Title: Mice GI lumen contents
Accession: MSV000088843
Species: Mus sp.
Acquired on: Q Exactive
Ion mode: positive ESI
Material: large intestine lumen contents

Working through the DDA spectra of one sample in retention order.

spec = Spectrum(title=1, precursorMz=219.1127, z="1+", rtS=39, peaks={90.055: (21, "C3H8NO2+"), 90.977: 46, 91.892: 4, 118.087: 4, 134.060: (18, "C8H8NO+"), 152.071: (87, "C8H10NO2+"), 153.074: 8, 173.129: 5, 202.108: 7, 219.113: (100, "C12H15N2O2+ (precursor)")})
Result: The ion is C12H15N2O2+.

spec = Spectrum(title=2, precursorMz=276.1706, z="1+", rtS=40, peaks={84.081: (21, "C5H10N+"), 91.054: (14, "C7H7+"), 120.081: (20, "C8H10N+"), 129.102: (8, "C6H13N2O+"), 175.087: (18, "C10H11N2O+"), 203.082: (10, "C11H11N2O2+"), 231.149: (16, "C14H19N2O+"), 259.144: (100, "C15H19N2O2+"), 260.147: 14, 276.170: (70, "C15H22N3O2+ (precursor)")})
Result: The ion is C15H22N3O2+. Likely class: Carboxylic acids and derivatives.
Possible structures for C15H21N3O2 [M+H]+ (probability): 3-(4-aminobutyl)-6-benzylpiperazine-2,5-dione, NCCCCC1NC(=O)C(Cc2ccccc2)NC1=O, p=0.39 | other, p=0.61

spec = Spectrum(title=3, precursorMz=298.1524, z="1+", rtS=40, peaks={70.065: (12, "C4H8N+"), 85.991: 5, 133.086: 6, 145.860: 7, 166.072: 100, 242.756: 6, 298.152: (60, "C15H21N3NaO2+ (precursor)")})
Result: The ion is C15H21N3NaO2+. Likely class: Carboxylic acids and derivatives. This ion alone may not settle the call.
